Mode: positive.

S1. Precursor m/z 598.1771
- 181.0495; 999 (C9H9O4+)
- 199.0602; 116 (C9H11O5+)
- 325.0916; 128 (C15H17O8+)
- 343.1021; 73 (C15H19O9+)
The ion is C26H32NO15+. Likely class: Tannins. Estimated probability 0.99. Observed at 313 s.

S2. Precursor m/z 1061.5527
- 83.0497; 163 (C5H7O+)
- 85.0290; 553 (C4H5O2+)
- 97.0288; 353 (C5H5O2+)
- 111.0445; 419 (C6H7O2+)
- 115.0392; 243 (C5H7O3+)
- 129.0548; 442 (C6H9O3+)
- 147.0653; 281 (C6H11O4+)
- 173.1323; 151 (C13H17+)
- 187.1481; 257 (C14H19+)
- 201.1636; 145 (C15H21+)
- 203.1433; 407 (C14H19O+)
- 225.0760; 419 (C11H13O5+)
- 239.0915; 278 (C12H15O5+)
- 243.0865; 203 (C11H15O6+)
- 257.1011; 128
- 279.1079; 403 (C11H19O8+)
- 293.1230; 343 (C12H21O8+)
- 405.3156; 290 (C29H41O+)
- 407.3306; 112 (C29H43O+)
- 423.3261; 280 (C29H43O2+)
- 425.3436; 152
- 433.3104; 148 (C30H41O2+)
- 439.3212; 201 (C29H43O3+)
- 441.3353; 142
- 451.3213; 504 (C30H43O3+)
- 469.3316; 631 (C30H45O4+)
- 487.3418; 999 (C30H47O5+)
- 651.4111; 138 (C36H59O10+)
C52H85O22+; most likely C52H84O22 as [M+H]+. No structure assigned. Likely class: Prenol lipids. Estimated probability 0.87. Observed at 314 s.
Chance of each structure for C52H84O22 [M+H]+: CC1OC(OC2C(C)OC(OC3C(OC(=O)C45CCC(C)(C)CC4C4=CCC6C7(C)CC(O)C(OC8OCC(O)C(O)C8O)C(C)(CO)C7C(O)CC6(C)C4(C)CC5)OCC(O)C3O)C(O)C2O)C(O)C(O)C1O (7%); CC1OC(OC2C(O)COC(OC3C(C)OC(OC4C(OC(=O)C56CCC(C)(C)CC5C5=CCC7C8(C)CC(O)C(O)C(C)(CO)C8C(O)CC7(C)C5(C)CC6)OCC(O)C4O)C(O)C3O)C2O)C(O)C(O)C1O (5%); none of these (88%)

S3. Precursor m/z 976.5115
- 73.0291; 84 (C3H5O2+)
- 85.0291; 84 (C4H5O2+)
- 97.0289; 142 (C5H5O2+)
- 115.0393; 140 (C5H7O3+)
- 127.0389; 57 (C6H7O3+)
- 145.0497; 90 (C6H9O4+)
- 173.1326; 73 (C13H17+)
- 175.1480; 43 (C13H19+)
- 177.1639; 56 (C13H21+)
- 187.1481; 70 (C14H19+)
- 189.1640; 45 (C14H21+)
- 191.1427; 62 (C13H19O+)
- 203.1796; 274 (C15H23+)
- 247.1700; 50 (C16H23O2+)
- 249.1847; 44 (C16H25O2+)
- 295.1027; 40 (C11H19O9+)
- 377.3204; 53 (C28H41+)
- 393.3153; 189 (C28H41O+)
- 395.3314; 147 (C28H43O+)
- 411.3259; 267 (C28H43O2+)
- 413.3404; 40
- 421.3098; 128 (C29H41O2+)
- 423.3262; 47 (C29H43O2+)
- 439.3206; 450 (C29H43O3+)
- 457.3314; 999 (C29H45O4+)
C47H78NO20+; most likely C47H74O20 as [M+NH4]+. No structure assigned. Likely class: Prenol lipids. Estimated probability 0.98. Observed at 317 s.

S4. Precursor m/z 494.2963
- 69.0342; 56 (C4H5O+)
- 73.0292; 116 (C3H5O2+)
- 81.0705; 999 (C6H9+)
- 85.0290; 281 (C4H5O2+)
- 95.0860; 73 (C7H11+)
- 97.0290; 192 (C5H5O2+)
- 115.0392; 136 (C5H7O3+)
- 127.0389; 181 (C6H7O3+)
- 133.0496; 220 (C5H9O4+)
- 137.1325; 510 (C10H17+)
- 145.0495; 272 (C6H9O4+)
- 163.0603; 109 (C6H11O5+)
- 182.1902; 167 (C12H24N+)
- 209.0443; 54
- 210.0483; 56
- 223.0598; 65 (C11H11O5+)
- 241.0719; 52 (C11H13O6+)
- 259.0816; 105 (C11H15O7+)
- 295.1026; 60 (C11H19O9+ (C12H25NO lost))
- 494.2943; 178 (C23H44NO10+ (precursor))
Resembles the [M+NH4]+ spectrum of Linalyl beta-vicianoside (C=CC(C)(CCC=C(C)C)OC1OC(COC2OCC(O)C(O)C2O)C(O)C(O)C1O, m/z 466.2647); the precursor differs by +C2H4. 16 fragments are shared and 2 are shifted. So [M+NH4]+ of C23H40O10. The scaffold is a hypothesis. Observed at 319 s.

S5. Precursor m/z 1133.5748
- 83.0499; 54 (C5H7O+)
- 85.0289; 274 (C4H5O2+)
- 97.0289; 325 (C5H5O2+)
- 111.0444; 121 (C6H7O2+)
- 115.0393; 426 (C5H7O3+)
- 127.0395; 82 (C6H7O3+)
- 129.0548; 244 (C6H9O3+)
- 145.0504; 86 (C6H9O4+)
- 147.0652; 121 (C6H11O4+)
- 157.0495; 137 (C7H9O4+)
- 175.0602; 999 (C7H11O5+)
- 187.1482; 116 (C14H19+)
- 189.1636; 61 (C14H21+)
- 201.1635; 106 (C15H21+)
- 203.1436; 68 (C14H19O+)
- 203.1798; 61 (C15H23+)
- 205.1588; 76 (C14H21O+)
- 207.0652; 69 (C11H11O4+)
- 219.1750; 56 (C15H23O+)
- 225.0760; 211 (C11H13O5+)
- 243.0861; 80 (C11H15O6+)
- 247.1700; 67 (C16H23O2+)
- 309.1184; 113 (C12H21O9+)
- 407.3300; 184
- 425.3399; 235
- 435.3262; 117 (C30H43O2+)
- 453.3366; 481 (C30H45O3+)
- 471.3478; 141 (C30H47O4+)
The ion is C55H89O24+. Likely class: Prenol lipids. Estimated probability 0.98. Observed at 321 s.

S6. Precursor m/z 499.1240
- 147.0441; 999 (C9H7O2+)
- 163.0392; 262 (C9H7O3+)
- 179.0339; 121 (C9H7O4+)
- 319.0812; 47 (C16H15O7+ (C9H8O4 lost))
- 335.0775; 42 (C16H15O8+ (C9H8O3 lost))
The ion is C25H23O11+. Estimated probability 0.99. Observed at 334 s.

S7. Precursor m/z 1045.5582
- 83.0498; 193 (C5H7O+)
- 85.0290; 425 (C4H5O2+)
- 97.0289; 419 (C5H5O2+)
- 111.0444; 517 (C6H7O2+)
- 115.0393; 300 (C5H7O3+)
- 129.0549; 390 (C6H9O3+)
- 147.0652; 237 (C6H11O4+)
- 153.0545; 124
- 173.1322; 124 (C13H17+)
- 177.1640; 130 (C13H21+)
- 187.1484; 227 (C14H19+)
- 189.1637; 126 (C14H21+)
- 201.1634; 245 (C15H21+)
- 219.1748; 155 (C15H23O+)
- 225.0760; 505 (C11H13O5+)
- 239.0908; 367
- 243.0860; 249 (C11H15O6+)
- 247.1688; 147 (C16H23O2+)
- 257.1028; 125 (C12H17O6+)
- 275.1125; 123
- 279.1069; 493
- 293.1238; 270 (C12H21O8+)
- 389.3198; 155 (C29H41+)
- 407.3310; 439 (C29H43O+)
- 435.3260; 531 (C30H43O2+)
- 453.3365; 904 (C30H45O3+)
- 471.3474; 999 (C30H47O4+)
- 635.4178; 117 (C36H59O9+)
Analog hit: a known compound | CC1OC(OC2C(O)COC(OC3C(C)OC(OC4C(OC(=O)C56CCC(C)(C)CC5C5=CCC7C8(C)CC(O)C(O)C(C)(CO)C8C(O)CC7(C)C5(C)CC6)OCC(O)C4O)C(O)C3O)C2O)C(O)C(O)C1O | [M+H-H2O]+ | delta +2.0157 | +H2. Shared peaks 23, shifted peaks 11. That gives C52H85O21+. Treat the relationship as a lead only. Observed at 335 s.

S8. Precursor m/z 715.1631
- 147.0442; 98 (C9H7O2+)
- 231.0267; 302 (C10H8NaO5+)
- 249.0371; 174 (C10H10NaO6+)
- 325.0670; 82
- 341.0640; 48 (C16H14NaO7+)
- 359.0739; 241 (C16H16NaO8+)
- 377.0868; 55 (C18H17O9+)
- 387.0690; 137 (C17H16NaO9+)
- 405.0808; 189 (C17H18NaO10+)
- 423.0894; 43 (C17H20NaO11+)
- 489.1124; 191
- 505.1103; 322 (C25H22NaO10+)
- 523.1219; 376 (C25H24NaO11+ (C10H8O4 lost))
- 551.1161; 999 (C26H24NaO12+ (C9H8O3 lost))
- 569.1259; 392 (C26H26NaO13+ (C9H6O2 lost))
- 669.1620; 47
- 674.0837; 41
- 715.1630; 784 (C35H32NaO15+ (precursor))
C35H32NaO15+; most likely C35H32O15 as [M+Na]+. No structure assigned. Likely class: Organooxygen compounds. Estimated probability 0.99. Observed at 336 s.

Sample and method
Sample origin: Euthamia graminifolia
Instrument: Orbitrap Fusion
This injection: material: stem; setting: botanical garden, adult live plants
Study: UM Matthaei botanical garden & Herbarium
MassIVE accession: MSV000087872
